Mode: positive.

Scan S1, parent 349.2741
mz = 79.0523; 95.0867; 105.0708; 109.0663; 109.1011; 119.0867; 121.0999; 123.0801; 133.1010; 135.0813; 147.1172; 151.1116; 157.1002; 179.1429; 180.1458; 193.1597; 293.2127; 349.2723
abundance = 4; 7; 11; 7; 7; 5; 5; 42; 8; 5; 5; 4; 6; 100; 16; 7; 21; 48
ion = -; -; C8H9+; -; C8H13+; -; -; C8H11O+; C10H13+; C9H11O+; C11H15+; -; -; C12H19O+; -; C13H21O+; -; C22H37O3+ (precursor)
Assignment: Likely formula C22H36O3 ([M+H]+, ion C22H37O3+). Estimated probability 0.92. It comes off at 446 s.
Possible structures for C22H36O3 [M+H]+ (probability): 50% 12,15-Epoxy-13,14-dimethyleicosa-10,12,14-trienoic acid, CCCCCc1oc(C=CCCCCCCCCC(=O)O)c(C)c1C; 4% 10-(4-octylfuran-3-yl)dec-8-enoic acid, CCCCCCCCc1cocc1CC=CCCCCCCC(=O)O; 46% other

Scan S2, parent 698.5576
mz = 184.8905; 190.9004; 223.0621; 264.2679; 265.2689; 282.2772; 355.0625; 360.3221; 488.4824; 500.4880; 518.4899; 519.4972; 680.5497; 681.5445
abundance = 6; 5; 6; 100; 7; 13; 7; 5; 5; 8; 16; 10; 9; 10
ion = -; -; -; C18H34N+; -; -; -; -; C33H62NO+; -; -; -; -; -
Assignment: HexCer 18:1;O2/16:1, C40H75NO8, [M+H]+; hexosylceramide by its class-specific fragments. It comes off at 590 s.

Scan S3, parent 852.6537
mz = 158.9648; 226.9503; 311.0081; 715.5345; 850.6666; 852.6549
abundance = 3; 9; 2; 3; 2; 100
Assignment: Unassigned. It comes off at 676 s.

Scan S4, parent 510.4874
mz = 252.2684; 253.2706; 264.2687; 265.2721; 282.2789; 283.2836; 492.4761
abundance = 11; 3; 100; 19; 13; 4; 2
ion = C17H34N+; -; C18H34N+; -; C18H36NO+; -; -
Assignment: Cer 18:1;O2/14:0, C32H63NO3, [M+H]+; ceramide by its class-specific fragments. It comes off at 625 s.

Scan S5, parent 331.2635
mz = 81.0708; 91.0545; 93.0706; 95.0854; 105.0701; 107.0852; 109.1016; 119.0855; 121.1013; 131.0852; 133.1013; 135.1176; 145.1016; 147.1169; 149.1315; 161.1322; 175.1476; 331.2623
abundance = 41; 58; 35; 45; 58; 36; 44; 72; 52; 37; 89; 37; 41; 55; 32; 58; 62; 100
ion = C6H9+; C7H7+; C7H9+; C7H11+; C8H9+; C8H11+; C8H13+; C9H11+; C9H13+; C10H11+; C10H13+; C10H15+; C11H13+; C11H15+; -; C12H17+; C13H19+; C22H35O2+ (precursor)
Assignment: Ion formula C22H35O2+; adduct and structure open. Estimated probability 1.00. It comes off at 492 s.

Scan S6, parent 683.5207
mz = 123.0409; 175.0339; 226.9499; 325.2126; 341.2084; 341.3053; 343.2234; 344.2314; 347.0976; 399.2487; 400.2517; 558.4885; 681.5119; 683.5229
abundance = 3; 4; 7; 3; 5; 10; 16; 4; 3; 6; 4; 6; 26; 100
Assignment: No annotation. It comes off at 658 s.

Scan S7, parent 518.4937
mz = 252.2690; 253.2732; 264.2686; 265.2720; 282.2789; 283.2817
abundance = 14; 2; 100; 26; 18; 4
ion = C17H34N+; -; C18H34N+; -; C18H36NO+; -
Assignment: Cer 18:1;O2/16:1, C34H65NO3, [M+H-H2O]+; ceramide by its class-specific fragments. It comes off at 654 s.

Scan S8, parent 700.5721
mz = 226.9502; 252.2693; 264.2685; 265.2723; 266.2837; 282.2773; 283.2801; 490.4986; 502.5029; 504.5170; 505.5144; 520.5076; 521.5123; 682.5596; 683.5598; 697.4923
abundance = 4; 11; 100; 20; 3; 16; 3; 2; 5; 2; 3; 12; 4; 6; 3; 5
ion = -; C17H34N+; C18H34N+; -; -; -; -; -; -; -; -; C34H66NO2+; -; -; -; -
Assignment: hexosylceramide; HexCer 18:1;O2/16:0; C40H77NO8; [M+H]+. It comes off at 601 s.

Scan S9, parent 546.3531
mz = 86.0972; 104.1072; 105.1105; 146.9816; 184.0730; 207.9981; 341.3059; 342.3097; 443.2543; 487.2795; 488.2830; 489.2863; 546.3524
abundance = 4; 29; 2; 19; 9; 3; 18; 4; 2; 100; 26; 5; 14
ion = C5H12N+; C5H14NO+; -; C2H5NaO4P+; -; -; C21H41O3+; -; -; C23H45NaO7P+ (C3H9N lost); -; -; C26H54NNaO7P+ (precursor)
Assignment: Lipid LPC 18:0 (C26H54NO7P, [M+Na]+), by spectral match. Compound class: lysophosphatidylcholine. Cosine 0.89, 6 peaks. It comes off at 433 s.

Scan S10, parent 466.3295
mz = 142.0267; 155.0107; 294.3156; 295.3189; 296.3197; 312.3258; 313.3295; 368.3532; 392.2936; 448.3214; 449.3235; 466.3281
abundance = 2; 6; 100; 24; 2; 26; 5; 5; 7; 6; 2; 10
ion = -; C3H8O5P+; C20H40N+; -; -; C20H42NO+; -; C23H46NO2+ (H3PO4 lost); C20H43NO4P+ (C3H6O2 lost); -; -; C23H49NO6P+ (precursor)
Assignment: Likely formula C23H48NO6P ([M+H]+, ion C23H49NO6P+). Likely class: Glycerophospholipids. Estimated probability 0.98. It comes off at 436 s.
Possible structures for C23H48NO6P [M+H]+ (probability): 9% CCCCCCCCC=CCCCCCCCCNCCOP(=O)(O)OCC(O)CO (in silico); 91% other

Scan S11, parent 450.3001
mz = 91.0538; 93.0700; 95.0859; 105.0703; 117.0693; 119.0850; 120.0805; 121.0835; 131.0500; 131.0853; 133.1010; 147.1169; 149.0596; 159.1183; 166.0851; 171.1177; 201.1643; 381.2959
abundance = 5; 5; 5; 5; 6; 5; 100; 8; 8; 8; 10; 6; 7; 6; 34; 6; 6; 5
ion = C7H7+; C7H9+; C7H11+; C8H9+; C9H9+; C9H11+; C8H10N+; -; C9H7O+; C10H11+; C10H13+; C11H15+; C9H9O2+; -; -; C13H15+; C15H21+; -
Assignment: FA 20:5 amide of phenylalanine, C29H39NO3, [M+H]+ (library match). Class: N-acyl amide. It comes off at 467 s.

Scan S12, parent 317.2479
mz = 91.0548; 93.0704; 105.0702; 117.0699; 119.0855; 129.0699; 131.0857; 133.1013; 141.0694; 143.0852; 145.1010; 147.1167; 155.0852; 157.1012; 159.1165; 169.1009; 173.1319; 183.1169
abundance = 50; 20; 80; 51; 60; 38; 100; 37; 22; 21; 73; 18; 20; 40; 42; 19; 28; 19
ion = C7H7+; C7H9+; C8H9+; C9H9+; C9H11+; C10H9+; C10H11+; C10H13+; C11H9+; C11H11+; C11H13+; C11H15+; C12H11+; C12H13+; C12H15+; C13H13+; C13H17+; -
Assignment: Ion formula C21H33O2+; adduct and structure open. Estimated probability 1.00. It comes off at 462 s.

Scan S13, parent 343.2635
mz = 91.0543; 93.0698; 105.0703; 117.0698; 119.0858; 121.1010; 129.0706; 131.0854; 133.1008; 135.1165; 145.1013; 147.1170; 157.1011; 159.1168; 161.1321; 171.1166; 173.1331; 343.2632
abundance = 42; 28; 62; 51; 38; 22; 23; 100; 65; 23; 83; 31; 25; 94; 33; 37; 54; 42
ion = C7H7+; C7H9+; C8H9+; C9H9+; C9H11+; C9H13+; C10H9+; C10H11+; C10H13+; C10H15+; C11H13+; C11H15+; C12H13+; C12H15+; C12H17+; C13H15+; C13H17+; C23H35O2+ (precursor)
Assignment: Ion formula C23H35O2+; adduct and structure open. Estimated probability 1.00. It comes off at 472 s.

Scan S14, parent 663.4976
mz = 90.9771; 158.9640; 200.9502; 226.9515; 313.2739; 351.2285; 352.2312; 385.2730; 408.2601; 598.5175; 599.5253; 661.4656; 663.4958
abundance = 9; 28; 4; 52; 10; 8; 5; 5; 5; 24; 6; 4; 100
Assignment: No annotation. It comes off at 677 s.

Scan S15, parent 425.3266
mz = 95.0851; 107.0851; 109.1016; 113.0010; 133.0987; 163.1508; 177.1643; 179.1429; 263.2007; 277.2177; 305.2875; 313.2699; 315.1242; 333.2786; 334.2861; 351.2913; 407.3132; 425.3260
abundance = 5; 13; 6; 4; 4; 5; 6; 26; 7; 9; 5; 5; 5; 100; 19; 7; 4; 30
ion = C7H11+; C8H11+; C8H13+; -; -; -; C13H21+; C12H19O+; C17H27O2+; -; -; -; -; C22H37O2+ (C3H8O3 lost); C22H38O2+•; -; -; C25H45O5+ (precursor)
Assignment: Likely formula C25H44O5 ([M+H]+, ion C25H45O5+). Likely class: Fatty Acyls. Estimated probability 0.97. It comes off at 504 s.
Possible structures for C25H44O5 [M+H]+ (probability): 16% CCCCCc1oc(CCCCCCCCCCC(=O)OCC(O)CO)c(C)c1C (in silico); 5% CCCCCc1oc(CCCCCCCCCCC(=O)OC(CO)CO)c(C)c1C (in silico); 79% other

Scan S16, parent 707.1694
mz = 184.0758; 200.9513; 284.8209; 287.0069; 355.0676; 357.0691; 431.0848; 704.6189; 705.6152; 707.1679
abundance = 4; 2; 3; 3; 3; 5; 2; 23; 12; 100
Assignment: Unknown. It comes off at 585 s.

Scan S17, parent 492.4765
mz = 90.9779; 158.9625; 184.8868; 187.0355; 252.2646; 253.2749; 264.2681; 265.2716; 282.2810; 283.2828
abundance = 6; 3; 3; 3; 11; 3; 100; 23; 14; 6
ion = -; -; -; -; -; -; C18H34N+; -; -; -
Assignment: Fragments are those of a ceramide. Mass fits Cer 18:1;O2/14:0, C32H63NO3, as [M+H-H2O]+. It comes off at 626 s.

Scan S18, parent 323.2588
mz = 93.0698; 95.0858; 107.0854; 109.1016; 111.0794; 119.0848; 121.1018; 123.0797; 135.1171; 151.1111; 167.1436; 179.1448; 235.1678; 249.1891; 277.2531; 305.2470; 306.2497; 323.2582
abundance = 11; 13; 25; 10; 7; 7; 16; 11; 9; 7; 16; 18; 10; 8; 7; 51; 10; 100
ion = C7H9+; C7H11+; C8H11+; C8H13+; -; C9H11+; C9H13+; C8H11O+; C10H15+; C10H15O+; C11H19O+; -; -; -; C19H33O+ (CH2O2 lost); C20H33O2+ (H2O lost); -; C20H35O3+ (precursor)
Assignment: Ion formula C20H35O3+; adduct and structure open. Estimated probability 0.99. It comes off at 491 s.

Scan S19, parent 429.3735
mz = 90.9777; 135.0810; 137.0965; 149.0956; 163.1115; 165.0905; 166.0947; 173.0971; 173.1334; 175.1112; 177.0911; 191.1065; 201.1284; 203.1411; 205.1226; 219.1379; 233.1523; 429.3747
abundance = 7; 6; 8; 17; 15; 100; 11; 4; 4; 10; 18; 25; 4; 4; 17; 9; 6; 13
ion = -; C9H11O+; C9H13O+; C10H13O+; C11H15O+; C10H13O2+; -; -; C13H17+; C12H15O+; C11H13O2+; C12H15O2+; C14H17O+; -; C13H17O2+; C14H19O2+; -; C29H49O2+ (precursor)
Assignment: Ion formula C29H49O2+; adduct and structure open. Likely class: Prenol lipids. Estimated probability 0.98. It comes off at 613 s.
Possible structures for C29H48O2 [M+H]+ (probability): 26% Cc1c(C)c2c(c(C)c1O)CCC(C)(C=CCC(C)CCCC(C)CCCC(C)C)O2; 74% other

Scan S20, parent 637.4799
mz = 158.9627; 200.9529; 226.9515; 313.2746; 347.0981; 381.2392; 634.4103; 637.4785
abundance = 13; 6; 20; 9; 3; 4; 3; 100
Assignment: Unknown. It comes off at 666 s.

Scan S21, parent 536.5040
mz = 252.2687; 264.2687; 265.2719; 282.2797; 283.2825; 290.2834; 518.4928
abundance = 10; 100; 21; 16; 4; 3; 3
ion = C17H34N+; C18H34N+; -; C18H36NO+; -; -; -
Assignment: ceramide; Cer 18:1;O2/16:1; C34H65NO3; [M+H]+. It comes off at 655 s.

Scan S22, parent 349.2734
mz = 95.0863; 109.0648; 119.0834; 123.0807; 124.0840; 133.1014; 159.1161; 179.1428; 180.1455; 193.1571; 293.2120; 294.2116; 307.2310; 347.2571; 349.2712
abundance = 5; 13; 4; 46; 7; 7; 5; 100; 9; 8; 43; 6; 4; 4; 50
ion = C7H11+; C7H9O+; -; C8H11O+; -; C10H13+; C12H15+; C12H19O+; -; -; C18H29O3+ (C4H8 lost); -; -; -; C22H37O3+ (precursor)
Assignment: Likely formula C22H36O3 ([M+H]+, ion C22H37O3+). Estimated probability 0.92. It comes off at 444 s.
Possible structures for C22H36O3 [M+H]+ (probability): 50% 12,15-Epoxy-13,14-dimethyleicosa-10,12,14-trienoic acid, CCCCCc1oc(C=CCCCCCCCCC(=O)O)c(C)c1C; 4% 10-(4-octylfuran-3-yl)dec-8-enoic acid, CCCCCCCCc1cocc1CC=CCCCCCCC(=O)O; 46% other

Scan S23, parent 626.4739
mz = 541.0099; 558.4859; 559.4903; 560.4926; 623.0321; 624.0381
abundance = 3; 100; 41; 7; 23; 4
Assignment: No confident match or formula. It comes off at 652 s.

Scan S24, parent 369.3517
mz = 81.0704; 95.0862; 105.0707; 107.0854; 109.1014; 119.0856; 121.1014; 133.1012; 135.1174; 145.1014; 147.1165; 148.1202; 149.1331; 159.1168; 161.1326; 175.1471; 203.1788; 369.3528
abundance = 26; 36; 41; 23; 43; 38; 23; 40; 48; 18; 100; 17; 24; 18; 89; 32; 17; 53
ion = C6H9+; C7H11+; C8H9+; C8H11+; C8H13+; C9H11+; C9H13+; C10H13+; C10H15+; C11H13+; C11H15+; -; C11H17+; C12H15+; C12H17+; -; C15H23+; C27H45+ (precursor)
Assignment: Ion formula C27H45+; adduct and structure open. Likely class: Steroids and steroid derivatives. Estimated probability 1.00. It comes off at 654 s.

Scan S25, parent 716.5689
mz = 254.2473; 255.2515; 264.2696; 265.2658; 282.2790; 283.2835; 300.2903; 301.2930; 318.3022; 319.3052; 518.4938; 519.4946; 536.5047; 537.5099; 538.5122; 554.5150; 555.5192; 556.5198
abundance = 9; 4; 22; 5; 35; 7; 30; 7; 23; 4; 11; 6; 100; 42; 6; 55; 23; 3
ion = C16H32NO+; -; C18H34N+; -; C18H36NO+; -; C18H38NO2+; -; -; -; C34H64NO2+; -; C34H66NO3+; -; -; C34H68NO4+; -; -
Assignment: Likely formula C40H77NO9 ([M+H]+, ion C40H78NO9+). Likely class: Sphingolipids. Estimated probability 0.97. It comes off at 563 s.

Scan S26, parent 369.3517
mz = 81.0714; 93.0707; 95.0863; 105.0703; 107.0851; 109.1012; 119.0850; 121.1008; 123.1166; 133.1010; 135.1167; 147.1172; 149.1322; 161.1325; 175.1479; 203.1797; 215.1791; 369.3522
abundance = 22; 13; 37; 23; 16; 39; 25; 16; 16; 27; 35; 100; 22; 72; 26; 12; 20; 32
ion = -; C7H9+; C7H11+; C8H9+; C8H11+; C8H13+; C9H11+; C9H13+; C9H15+; C10H13+; C10H15+; C11H15+; C11H17+; C12H17+; C13H19+; C15H23+; C16H23+; C27H45+ (precursor)
Assignment: Ion formula C27H45+; adduct and structure open. Likely class: Steroids and steroid derivatives. Estimated probability 1.00. It comes off at 655 s.

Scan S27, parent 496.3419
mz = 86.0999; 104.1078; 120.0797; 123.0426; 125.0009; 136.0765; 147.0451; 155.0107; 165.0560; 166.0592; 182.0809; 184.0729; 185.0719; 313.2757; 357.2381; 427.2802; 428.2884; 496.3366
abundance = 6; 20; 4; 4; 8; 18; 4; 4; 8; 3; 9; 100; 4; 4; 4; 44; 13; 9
ion = -; C5H14NO+; -; -; C2H6O4P+; C8H10NO+; C9H7O2+; C3H8O5P+; -; -; C9H12NO3+; C5H15NO4P+; -; -; -; -; -; C24H51NO7P+ (precursor)
Assignment: Level 3: LPC 16:0 | C24H50NO7P | [M+H]+. It comes off at 469 s.

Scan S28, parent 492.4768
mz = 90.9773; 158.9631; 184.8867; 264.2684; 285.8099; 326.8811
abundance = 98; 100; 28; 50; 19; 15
ion = -; -; -; C18H34N+; -; -
Assignment: Head-group and chain ions give ceramide: Cer 18:1;O2/14:0, C32H63NO3, [M+H-H2O]+. It comes off at 628 s.

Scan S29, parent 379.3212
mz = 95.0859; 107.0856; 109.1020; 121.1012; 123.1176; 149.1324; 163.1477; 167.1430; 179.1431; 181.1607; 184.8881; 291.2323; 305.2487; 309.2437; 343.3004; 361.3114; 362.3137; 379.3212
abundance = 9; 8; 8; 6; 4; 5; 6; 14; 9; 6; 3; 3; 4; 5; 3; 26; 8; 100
ion = C7H11+; C8H11+; C8H13+; C9H13+; C9H15+; C11H17+; C12H19+; C11H19O+; C12H19O+; -; -; C19H31O2+ (C5H12O lost); C20H33O2+ (C4H10O lost); -; C24H39O+ (2 H2O lost); C24H41O2+ (H2O lost); -; C24H43O3+ (precursor)
Assignment: Likely formula C24H42O3 ([M+H]+, ion C24H43O3+). Estimated probability 0.95. It comes off at 559 s.
Possible structures for C24H42O3 [M+H]+ (probability): 47% CCCCCc1oc(CCCCCCCCCCCCC(=O)O)c(C)c1C; 5% 13-(5-hexyl-4-methylfuran-2-yl)tridecanoic acid, CCCCCCc1oc(CCCCCCCCCCCCC(=O)O)cc1C; 4% 15-(2,6,6-trimethyl-3-oxocyclohexen-1-yl)pentadecanoic acid, CC1=C(CCCCCCCCCCCCCCC(=O)O)C(C)(C)CCC1=O; 44% other

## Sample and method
Source: Kyphosus vaigiensis
Instrument: maXis
Preparation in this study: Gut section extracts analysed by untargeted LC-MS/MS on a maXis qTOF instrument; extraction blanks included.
Treatment: mixed Sargassum and Gracilaria diet
Setting: farmed
Material: gut (foregut or midgut)
Title: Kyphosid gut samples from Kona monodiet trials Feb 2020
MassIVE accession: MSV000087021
